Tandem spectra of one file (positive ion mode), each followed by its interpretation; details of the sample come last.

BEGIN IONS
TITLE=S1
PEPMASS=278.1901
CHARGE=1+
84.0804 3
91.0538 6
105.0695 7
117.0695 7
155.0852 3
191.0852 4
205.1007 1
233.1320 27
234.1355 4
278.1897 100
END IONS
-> Neutral formula C20H23N ([M+H]+); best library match Amitriptyline, SMILES CN(C)CCC=C1c2ccccc2CCc2ccccc21. (Benzenoids > Dibenzocycloheptenes). tR 381 s.
Peak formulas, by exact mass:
  278.1897: precursor
  233.1320: C18H17+ (C2H7N lost)
  205.1007: C16H13+ (piece *C=C1c2ccccc2CCc2ccccc21)
  191.0852: C15H11+ (C5H13N lost)
  155.0852: C12H11+
  117.0695: C9H9+
  105.0695: C8H9+
  91.0538: C7H7+ benzyl/tropylium
  84.0804: C5H10N+

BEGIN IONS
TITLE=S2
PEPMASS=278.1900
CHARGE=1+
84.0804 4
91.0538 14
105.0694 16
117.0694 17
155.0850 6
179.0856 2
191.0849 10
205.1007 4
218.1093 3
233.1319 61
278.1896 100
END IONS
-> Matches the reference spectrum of Amitriptyline. Formula C20H23N, ion [M+H]+, structure CN(C)CCC=C1c2ccccc2CCc2ccccc21. (Dibenzocycloheptenes). tR 395 s.
Peak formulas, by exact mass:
  278.1896: precursor
  233.1319: C18H17+ (C2H7N lost)
  205.1007: C16H13+ (piece *C=C1c2ccccc2CCc2ccccc21)
  191.0849: C15H11+ (C5H13N lost)
  179.0856: C14H11+ (C6H13N lost)
  155.0850: C12H11+
  117.0694: C9H9+
  105.0694: C8H9+
  91.0538: C7H7+ benzyl/tropylium
  84.0804: C5H10N+

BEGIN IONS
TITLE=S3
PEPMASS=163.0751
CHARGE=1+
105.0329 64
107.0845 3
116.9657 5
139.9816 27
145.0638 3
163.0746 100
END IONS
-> Composition C10H11O2+; not identified further. tR 397 s.
Peak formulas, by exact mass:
  163.0746: precursor
  145.0638: C10H9O+ (H2O lost)
  107.0845: C8H11+ (C2O2 lost)
  105.0329: C7H5O+ (C3H6O lost)
Candidates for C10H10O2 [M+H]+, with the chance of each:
  Allyl benzoate, C=CCOC(=O)c1ccccc1: 0.29
  Benzoylacetone, CC(=O)CC(=O)c1ccccc1: 0.17
  not listed: 0.54

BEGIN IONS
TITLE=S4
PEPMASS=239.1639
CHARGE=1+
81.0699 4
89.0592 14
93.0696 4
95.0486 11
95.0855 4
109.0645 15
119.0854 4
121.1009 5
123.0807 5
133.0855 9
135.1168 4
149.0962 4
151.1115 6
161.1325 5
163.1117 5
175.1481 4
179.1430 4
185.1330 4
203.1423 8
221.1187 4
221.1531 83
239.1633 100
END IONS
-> Likely formula C14H22O3 ([M+H]+, ion C14H23O3+). tR 400 s.
Peak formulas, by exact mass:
  239.1633: precursor
  221.1531: C14H21O2+ (H2O lost)
  203.1423: C14H19O+ (2 H2O lost)
  179.1430: C12H19O+ (C2H4O2 lost)
  175.1481: C13H19+ (CH2O2 + H2O lost)
  163.1117: C11H15O+ (C3H8O2 lost)
  161.1325: C12H17+ (C2H6O3 lost)
  151.1115: C10H15O+ (C4H8O2 lost)
  149.0962: C10H13O+ (C4H10O2 lost)
  135.1168: C10H15+
  123.0807: C8H11O+
  121.1009: C9H13+
  119.0854: C9H11+
  109.0645: C7H9O+
  95.0855: C7H11+
  95.0486: C6H7O+
  93.0696: C7H9+
  81.0699: C6H9+

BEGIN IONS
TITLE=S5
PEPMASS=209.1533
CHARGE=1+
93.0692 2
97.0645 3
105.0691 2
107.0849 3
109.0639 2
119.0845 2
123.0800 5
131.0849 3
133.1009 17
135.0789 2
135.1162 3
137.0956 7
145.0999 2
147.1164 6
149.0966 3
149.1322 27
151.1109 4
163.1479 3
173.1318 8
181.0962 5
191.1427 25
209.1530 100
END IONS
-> Composition C13H21O2+; not identified further. tR 407 s.
Peak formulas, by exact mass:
  209.1530: precursor
  191.1427: C13H19O+ (H2O lost)
  173.1318: C13H17+ (2 H2O lost)
  163.1479: C12H19+ (CH2O2 lost)
  151.1109: C10H15O+ (C3H6O lost)
  149.1322: C11H17+ (C2H4O2 lost)
  149.0966: C10H13O+ (C3H8O lost)
  147.1164: C11H15+ (C2H6O2 lost)
  145.0999: C11H13+ (C2H8O2 lost)
  137.0956: C9H13O+ (C4H8O lost)
  135.1162: C10H15+ (C3H6O2 lost)
  133.1009: C10H13+ (C3H8O2 lost)
  131.0849: C10H11+ (C3H10O2 lost)
  123.0800: C8H11O+ (C5H10O lost)
  119.0845: C9H11+ (C4H10O2 lost)
  109.0639: C7H9O+
  107.0849: C8H11+
  105.0691: C8H9+
  97.0645: C6H9O+
  93.0692: C7H9+
Candidates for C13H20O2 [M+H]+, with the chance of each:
  CC(=O)C=CC12OC1(C)CCCC2(C)C: 0.11
  3,3,5-trimethyl-4-[(E)-3-oxobut-1-enyl]cyclohexan-1-one, CC(=O)C=CC1C(C)CC(=O)CC1(C)C: 0.03
  not listed: 0.86

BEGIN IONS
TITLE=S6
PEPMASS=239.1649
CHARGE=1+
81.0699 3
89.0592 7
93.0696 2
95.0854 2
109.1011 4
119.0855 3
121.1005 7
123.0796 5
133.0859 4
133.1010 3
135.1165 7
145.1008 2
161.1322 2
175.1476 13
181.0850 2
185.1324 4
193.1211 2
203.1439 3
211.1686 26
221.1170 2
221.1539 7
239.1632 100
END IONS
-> Likely formula C14H22O3 ([M+H]+, ion C14H23O3+). tR 410 s.
Peak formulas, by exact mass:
  239.1632: precursor
  211.1686: C13H23O2+ (CO lost)
  193.1211: C12H17O2+ (C2H6O lost)
  185.1324: C14H17+ (3 H2O lost)
  181.0850: C10H13O3+ (C4H10 lost)
  175.1476: C13H19+ (CH2O2 + H2O lost)
  161.1322: C12H17+ (C2H6O3 lost)
  145.1008: C11H13+ (C3H10O3 lost)
  135.1165: C10H15+
  133.1010: C10H13+
  123.0796: C8H11O+
  121.1005: C9H13+
  119.0855: C9H11+
  109.1011: C8H13+
  95.0854: C7H11+
  93.0696: C7H9+
  81.0699: C6H9+

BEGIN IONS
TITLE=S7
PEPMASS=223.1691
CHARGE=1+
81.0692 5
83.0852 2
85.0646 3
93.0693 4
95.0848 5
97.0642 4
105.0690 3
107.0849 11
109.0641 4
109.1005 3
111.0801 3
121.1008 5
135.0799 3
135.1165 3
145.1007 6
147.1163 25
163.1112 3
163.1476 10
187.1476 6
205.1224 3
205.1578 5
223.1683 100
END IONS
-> Composition C14H23O2+; not identified further. tR 419 s.
Peak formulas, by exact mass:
  223.1683: precursor
  205.1578: C14H21O+ (H2O lost)
  187.1476: C14H19+ (2 H2O lost)
  163.1476: C12H19+ (C2H4O2 lost)
  163.1112: C11H15O+ (C3H8O lost)
  147.1163: C11H15+ (C3H8O2 lost)
  145.1007: C11H13+ (C3H10O2 lost)
  135.1165: C10H15+ (C4H8O2 lost)
  135.0799: C9H11O+ (C5H12O lost)
  121.1008: C9H13+
  111.0801: C7H11O+
  109.1005: C8H13+
  109.0641: C7H9O+
  107.0849: C8H11+
  105.0690: C8H9+
  97.0642: C6H9O+
  95.0848: C7H11+
  93.0693: C7H9+
  85.0646: C5H9O+
  83.0852: C6H11+
  81.0692: C6H9+

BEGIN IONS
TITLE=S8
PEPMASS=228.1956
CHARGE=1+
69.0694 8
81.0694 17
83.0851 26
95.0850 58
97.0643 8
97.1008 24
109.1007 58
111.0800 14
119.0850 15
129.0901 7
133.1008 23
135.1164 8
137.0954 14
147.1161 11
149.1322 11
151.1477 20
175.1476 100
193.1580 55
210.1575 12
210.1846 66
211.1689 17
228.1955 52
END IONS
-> Composition C13H26NO2+; not identified further. Class: Fatty Acyls. tR 431 s.
Peak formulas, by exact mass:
  228.1955: precursor
  211.1689: C13H23O2+ (NH3 lost)
  210.1846: C13H24NO+ (H2O lost)
  193.1580: C13H21O+ (H2O + NH3 lost)
  175.1476: C13H19+ (2 H2O + NH3 lost)
  151.1477: C11H19+ (C2H7NO2 lost)
  149.1322: C11H17+ (C2H9NO2 lost)
  147.1161: C11H15+ (C2H11NO2 lost)
  135.1164: C10H15+ (C3H11NO2 lost)
  133.1008: C10H13+ (C3H13NO2 lost)
  129.0901: C7H13O2+ (C6H13N lost)
  119.0850: C9H11+
  111.0800: C7H11O+
  109.1007: C8H13+
  97.1008: C7H13+
  97.0643: C6H9O+
  95.0850: C7H11+
  83.0851: C6H11+
  81.0694: C6H9+
  69.0694: C5H9+

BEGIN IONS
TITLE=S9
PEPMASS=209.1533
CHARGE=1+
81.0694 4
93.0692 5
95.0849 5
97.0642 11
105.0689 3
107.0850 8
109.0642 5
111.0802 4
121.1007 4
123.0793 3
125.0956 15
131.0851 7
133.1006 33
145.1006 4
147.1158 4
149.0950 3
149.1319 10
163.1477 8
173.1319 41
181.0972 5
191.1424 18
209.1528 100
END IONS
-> Composition C13H21O2+; not identified further. tR 434 s.
Peak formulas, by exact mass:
  209.1528: precursor
  191.1424: C13H19O+ (H2O lost)
  173.1319: C13H17+ (2 H2O lost)
  163.1477: C12H19+ (CH2O2 lost)
  149.1319: C11H17+ (C2H4O2 lost)
  149.0950: C10H13O+ (C3H8O lost)
  147.1158: C11H15+ (C2H6O2 lost)
  145.1006: C11H13+ (C2H8O2 lost)
  133.1006: C10H13+ (C3H8O2 lost)
  131.0851: C10H11+ (C3H10O2 lost)
  125.0956: C8H13O+ (C5H8O lost)
  123.0793: C8H11O+ (C5H10O lost)
  121.1007: C9H13+ (C4H8O2 lost)
  111.0802: C7H11O+ (C6H10O lost)
  109.0642: C7H9O+
  107.0850: C8H11+
  105.0689: C8H9+
  97.0642: C6H9O+
  95.0849: C7H11+
  93.0692: C7H9+
  81.0694: C6H9+

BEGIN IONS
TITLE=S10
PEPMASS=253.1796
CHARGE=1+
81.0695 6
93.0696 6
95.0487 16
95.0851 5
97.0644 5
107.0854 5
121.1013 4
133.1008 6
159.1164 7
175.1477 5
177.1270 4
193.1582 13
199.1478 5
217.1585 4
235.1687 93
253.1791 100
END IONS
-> Likely formula C15H24O3 ([M+H]+, ion C15H25O3+). tR 442 s.
Peak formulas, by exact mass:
  253.1791: precursor
  235.1687: C15H23O2+ (H2O lost)
  217.1585: C15H21O+ (2 H2O lost)
  199.1478: C15H19+ (3 H2O lost)
  193.1582: C13H21O+ (C2H4O2 lost)
  177.1270: C12H17O+ (C3H8O2 lost)
  175.1477: C13H19+ (C2H6O3 lost)
  159.1164: C12H15+ (C3H10O3 lost)
  133.1008: C10H13+
  121.1013: C9H13+
  107.0854: C8H11+
  97.0644: C6H9O+
  95.0851: C7H11+
  95.0487: C6H7O+
  93.0696: C7H9+
  81.0695: C6H9+
Candidates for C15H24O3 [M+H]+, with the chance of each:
  7-methylidene-10-oxo-4-propan-2-ylundec-5-enoic acid, C=C(C=CC(CCC(=O)O)C(C)C)CCC(C)=O: 0.08
  9-(3,5-dimethylfuran-2-yl)-nonanoic acid, Cc1cc(C)c(CCCCCCCCC(=O)O)o1: 0.06
  not listed: 0.86

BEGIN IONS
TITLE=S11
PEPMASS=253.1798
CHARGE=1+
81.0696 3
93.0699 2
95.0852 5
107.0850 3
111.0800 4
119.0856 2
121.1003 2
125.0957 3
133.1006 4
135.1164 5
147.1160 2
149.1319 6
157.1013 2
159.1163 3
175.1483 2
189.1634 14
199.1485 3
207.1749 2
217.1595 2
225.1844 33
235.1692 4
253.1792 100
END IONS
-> Composition C15H25O3+; not identified further. tR 454 s.
Peak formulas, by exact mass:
  253.1792: precursor
  235.1692: C15H23O2+ (H2O lost)
  225.1844: C14H25O2+ (CO lost)
  189.1634: C14H21+ (CH2O2 + H2O lost)
  175.1483: C13H19+ (C2H6O3 lost)
  159.1163: C12H15+ (C3H10O3 lost)
  157.1013: C12H13+ (C3H12O3 lost)
  149.1319: C11H17+
  147.1160: C11H15+
  135.1164: C10H15+
  133.1006: C10H13+
  125.0957: C8H13O+
  121.1003: C9H13+
  119.0856: C9H11+
  111.0800: C7H11O+
  107.0850: C8H11+
  95.0852: C7H11+
  93.0699: C7H9+
  81.0696: C6H9+

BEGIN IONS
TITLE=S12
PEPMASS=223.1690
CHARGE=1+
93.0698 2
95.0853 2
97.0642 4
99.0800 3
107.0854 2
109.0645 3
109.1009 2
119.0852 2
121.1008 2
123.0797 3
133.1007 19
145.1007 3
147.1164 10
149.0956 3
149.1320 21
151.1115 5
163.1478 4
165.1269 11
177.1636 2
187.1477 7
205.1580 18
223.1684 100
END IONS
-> Composition C14H23O2+; not identified further. tR 469 s.
Peak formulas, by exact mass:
  223.1684: precursor
  205.1580: C14H21O+ (H2O lost)
  187.1477: C14H19+ (2 H2O lost)
  177.1636: C13H21+ (CH2O2 lost)
  165.1269: C11H17O+ (C3H6O lost)
  163.1478: C12H19+ (C2H4O2 lost)
  151.1115: C10H15O+ (C4H8O lost)
  149.1320: C11H17+ (C3H6O2 lost)
  149.0956: C10H13O+ (C4H10O lost)
  147.1164: C11H15+ (C3H8O2 lost)
  145.1007: C11H13+ (C3H10O2 lost)
  133.1007: C10H13+ (C4H10O2 lost)
  123.0797: C8H11O+
  121.1008: C9H13+
  119.0852: C9H11+
  109.1009: C8H13+
  109.0645: C7H9O+
  107.0854: C8H11+
  99.0800: C6H11O+
  97.0642: C6H9O+
  95.0853: C7H11+
  93.0698: C7H9+

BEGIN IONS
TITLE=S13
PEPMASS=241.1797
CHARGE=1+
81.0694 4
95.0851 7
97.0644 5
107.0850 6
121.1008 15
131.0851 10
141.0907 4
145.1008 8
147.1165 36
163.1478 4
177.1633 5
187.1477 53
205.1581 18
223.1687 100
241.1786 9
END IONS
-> Level 3: related to FA 18:2;O, with -C4H8 (-56.0626 Da). Formula C14H24O3, [M+H]+. Most simply C4H8 fewer (shorter chain), position undetermined. The formula is firmer than the structure. tR 484 s.
Peak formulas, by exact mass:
  241.1786: precursor
  223.1687: C14H23O2+ (H2O lost)
  205.1581: C14H21O+ (2 H2O lost)
  187.1477: C14H19+ (3 H2O lost)
  177.1633: C13H21+ (CH2O2 + H2O lost)
  163.1478: C12H19+ (C2H6O3 lost)
  147.1165: C11H15+ (C3H10O3 lost)
  145.1008: C11H13+ (C3H12O3 lost)
  141.0907: C8H13O2+
  131.0851: C10H11+
  121.1008: C9H13+
  107.0850: C8H11+
  97.0644: C6H9O+
  95.0851: C7H11+
  81.0694: C6H9+

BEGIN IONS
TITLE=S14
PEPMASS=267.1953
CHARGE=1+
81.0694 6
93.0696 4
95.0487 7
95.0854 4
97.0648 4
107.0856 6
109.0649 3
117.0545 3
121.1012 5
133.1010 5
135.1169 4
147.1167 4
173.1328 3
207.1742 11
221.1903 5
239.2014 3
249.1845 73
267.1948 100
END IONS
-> Composition C16H27O3+; not identified further. tR 484 s.
Peak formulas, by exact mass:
  267.1948: precursor
  249.1845: C16H25O2+ (H2O lost)
  207.1742: C14H23O+ (C2H4O2 lost)
  173.1328: C13H17+ (C3H10O3 lost)
  147.1167: C11H15+
  135.1169: C10H15+
  133.1010: C10H13+
  121.1012: C9H13+
  117.0545: C5H9O3+
  109.0649: C7H9O+
  107.0856: C8H11+
  97.0648: C6H9O+
  95.0854: C7H11+
  95.0487: C6H7O+
  93.0696: C7H9+
  81.0694: C6H9+

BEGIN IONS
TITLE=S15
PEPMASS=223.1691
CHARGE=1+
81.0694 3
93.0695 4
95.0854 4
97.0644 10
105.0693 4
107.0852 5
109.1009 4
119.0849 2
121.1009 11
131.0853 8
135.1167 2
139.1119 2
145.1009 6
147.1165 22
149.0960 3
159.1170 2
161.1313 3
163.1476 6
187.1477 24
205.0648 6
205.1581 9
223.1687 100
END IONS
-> Composition C14H23O2+; not identified further. May be an in-source fragment of S13. tR 486 s.
Peak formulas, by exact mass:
  223.1687: precursor
  205.1581: C14H21O+ (H2O lost)
  187.1477: C14H19+ (2 H2O lost)
  163.1476: C12H19+ (C2H4O2 lost)
  161.1313: C12H17+ (C2H6O2 lost)
  159.1170: C12H15+ (C2H8O2 lost)
  149.0960: C10H13O+ (C4H10O lost)
  147.1165: C11H15+ (C3H8O2 lost)
  145.1009: C11H13+ (C3H10O2 lost)
  139.1119: C9H15O+ (C5H8O lost)
  135.1167: C10H15+ (C4H8O2 lost)
  121.1009: C9H13+
  119.0849: C9H11+
  109.1009: C8H13+
  107.0852: C8H11+
  105.0693: C8H9+
  97.0644: C6H9O+
  95.0854: C7H11+
  93.0695: C7H9+
  81.0694: C6H9+

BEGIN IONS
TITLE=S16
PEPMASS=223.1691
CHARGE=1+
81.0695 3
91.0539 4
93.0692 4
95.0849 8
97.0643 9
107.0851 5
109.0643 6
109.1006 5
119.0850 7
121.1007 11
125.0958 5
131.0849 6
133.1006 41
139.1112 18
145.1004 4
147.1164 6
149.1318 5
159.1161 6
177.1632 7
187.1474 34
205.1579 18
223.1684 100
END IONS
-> Likely formula C14H22O2 ([M+H]+, ion C14H23O2+). tR 493 s.
Peak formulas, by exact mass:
  223.1684: precursor
  205.1579: C14H21O+ (H2O lost)
  187.1474: C14H19+ (2 H2O lost)
  177.1632: C13H21+ (CH2O2 lost)
  159.1161: C12H15+ (C2H8O2 lost)
  149.1318: C11H17+ (C3H6O2 lost)
  147.1164: C11H15+ (C3H8O2 lost)
  145.1004: C11H13+ (C3H10O2 lost)
  139.1112: C9H15O+ (C5H8O lost)
  133.1006: C10H13+ (C4H10O2 lost)
  125.0958: C8H13O+ (C6H10O lost)
  121.1007: C9H13+
  119.0850: C9H11+
  109.1006: C8H13+
  109.0643: C7H9O+
  107.0851: C8H11+
  97.0643: C6H9O+
  95.0849: C7H11+
  93.0692: C7H9+
  91.0539: C7H7+
  81.0695: C6H9+

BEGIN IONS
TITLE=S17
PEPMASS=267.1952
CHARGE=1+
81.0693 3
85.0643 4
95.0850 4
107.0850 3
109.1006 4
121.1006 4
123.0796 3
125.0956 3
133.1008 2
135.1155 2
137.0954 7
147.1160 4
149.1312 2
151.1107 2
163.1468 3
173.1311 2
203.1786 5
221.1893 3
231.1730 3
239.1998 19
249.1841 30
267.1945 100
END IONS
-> Composition C16H27O3+; not identified further. tR 494 s.
Peak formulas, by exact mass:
  267.1945: precursor
  249.1841: C16H25O2+ (H2O lost)
  239.1998: C15H27O2+ (CO lost)
  231.1730: C16H23O+ (2 H2O lost)
  221.1893: C15H25O+ (CH2O2 lost)
  203.1786: C15H23+ (CH2O2 + H2O lost)
  173.1311: C13H17+ (C3H10O3 lost)
  163.1468: C12H19+
  151.1107: C10H15O+
  149.1312: C11H17+
  147.1160: C11H15+
  137.0954: C9H13O+
  135.1155: C10H15+
  133.1008: C10H13+
  125.0956: C8H13O+
  123.0796: C8H11O+
  121.1006: C9H13+
  109.1006: C8H13+
  107.0850: C8H11+
  95.0850: C7H11+
  85.0643: C5H9O+
  81.0693: C6H9+

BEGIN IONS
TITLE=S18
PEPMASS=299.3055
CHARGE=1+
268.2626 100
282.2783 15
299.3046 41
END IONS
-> Likely formula C18H38N2O ([M+H]+, ion C18H39N2O+). tR 502 s.
Peak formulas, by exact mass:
  299.3046: precursor
  282.2783: C18H36NO+ (NH3 lost)
  268.2626: C17H34NO+ (CH5N lost)
Candidates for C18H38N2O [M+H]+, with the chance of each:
  N-[3-(methylamino)propyl]tetradecanamide, CCCCCCCCCCCCCC(=O)NCCCNC: 0.39
  not listed: 0.61

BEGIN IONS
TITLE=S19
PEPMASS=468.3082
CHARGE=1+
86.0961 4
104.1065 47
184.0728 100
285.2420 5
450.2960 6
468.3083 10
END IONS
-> Fragments are those of a lysophosphatidylcholine. Mass fits LPC 14:0, C22H46NO7P, as [M+H]+. tR 521 s.
Peak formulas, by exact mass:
  468.3083: precursor
  450.2960: C22H45NO6P+ (H2O lost)
  285.2420: C17H33O3+
  184.0728: C5H15NO4P+
  104.1065: C5H14NO+
  86.0961: C5H12N+

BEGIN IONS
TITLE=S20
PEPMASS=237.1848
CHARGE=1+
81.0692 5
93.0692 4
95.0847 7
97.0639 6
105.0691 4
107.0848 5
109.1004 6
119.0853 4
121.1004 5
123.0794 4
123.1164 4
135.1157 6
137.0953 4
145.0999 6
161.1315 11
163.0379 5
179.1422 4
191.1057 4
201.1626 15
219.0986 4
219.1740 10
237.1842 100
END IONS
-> Composition C15H25O2+; not identified further. tR 522 s.
Peak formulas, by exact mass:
  237.1842: precursor
  219.1740: C15H23O+ (H2O lost)
  201.1626: C15H21+ (2 H2O lost)
  179.1422: C12H19O+ (C3H6O lost)
  161.1315: C12H17+ (C3H8O2 lost)
  137.0953: C9H13O+
  135.1157: C10H15+
  123.1164: C9H15+
  123.0794: C8H11O+
  121.1004: C9H13+
  119.0853: C9H11+
  109.1004: C8H13+
  107.0848: C8H11+
  105.0691: C8H9+
  97.0639: C6H9O+
  95.0847: C7H11+
  93.0692: C7H9+
  81.0692: C6H9+

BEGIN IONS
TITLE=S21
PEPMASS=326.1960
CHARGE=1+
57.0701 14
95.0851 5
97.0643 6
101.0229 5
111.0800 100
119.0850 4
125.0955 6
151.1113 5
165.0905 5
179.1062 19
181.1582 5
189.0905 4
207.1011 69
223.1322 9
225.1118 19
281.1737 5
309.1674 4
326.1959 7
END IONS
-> Ion formula probably C17H28NO5+. tR 526 s.
Peak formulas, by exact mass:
  326.1959: precursor
  281.1737: C16H25O4+ (CH3NO lost)
  225.1118: C12H17O4+
  223.1322: C13H19O3+
  207.1011: C12H15O3+
  181.1582: C12H21O+
  179.1062: C11H15O2+
  165.0905: C10H13O2+
  151.1113: C10H15O+
  125.0955: C8H13O+
  119.0850: C9H11+
  111.0800: C7H11O+
  101.0229: C4H5O3+
  97.0643: C6H9O+
  95.0851: C7H11+
  57.0701: C4H9+

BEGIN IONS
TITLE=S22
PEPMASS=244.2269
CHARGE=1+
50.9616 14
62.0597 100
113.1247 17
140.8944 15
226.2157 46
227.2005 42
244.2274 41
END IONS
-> N-acylethanolamine; NAE 12:0; C14H29NO2; [M+H]+. tR 530 s.
Peak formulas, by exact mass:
  244.2274: precursor
  227.2005: C14H27O2+ (NH3 lost)
  226.2157: C14H28NO+ (H2O lost)
  62.0597: C2H8NO+

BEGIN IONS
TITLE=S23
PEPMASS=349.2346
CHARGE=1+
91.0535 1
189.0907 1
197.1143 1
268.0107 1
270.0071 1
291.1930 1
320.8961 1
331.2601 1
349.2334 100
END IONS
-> No annotation. tR 534 s.

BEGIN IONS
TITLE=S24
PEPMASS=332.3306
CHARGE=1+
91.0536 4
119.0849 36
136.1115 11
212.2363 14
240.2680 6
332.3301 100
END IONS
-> Composition C23H42N+; not identified further. Class: Benzene and substituted derivatives. tR 549 s.
Peak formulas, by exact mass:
  332.3301: precursor
  240.2680: C16H34N+ (C7H8 lost)
  212.2363: C14H30N+
  136.1115: C9H14N+
  119.0849: C9H11+
  91.0536: C7H7+

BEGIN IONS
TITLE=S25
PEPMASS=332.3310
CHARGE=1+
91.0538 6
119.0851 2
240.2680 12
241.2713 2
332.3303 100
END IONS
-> Benzyl-dimethyl-tetradecylammonium, CCCCCCCCCCCCCC[N+](C)(C)Cc1ccccc1 or a close isomer (C23H42N, [M]+). Class: Benzene and substituted derivatives. tR 562 s.
Peak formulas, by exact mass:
  332.3303: precursor
  240.2680: C16H34N+ (C7H8 lost)
  119.0851: C9H11+
  91.0538: C7H7+
Candidates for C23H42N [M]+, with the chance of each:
  Benzyl-dimethyl-tetradecylammonium, CCCCCCCCCCCCCC[N+](C)(C)Cc1ccccc1: 0.96
  not listed: 0.04

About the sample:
MS platform: Q Exactive
Run details: run type: blank
Title: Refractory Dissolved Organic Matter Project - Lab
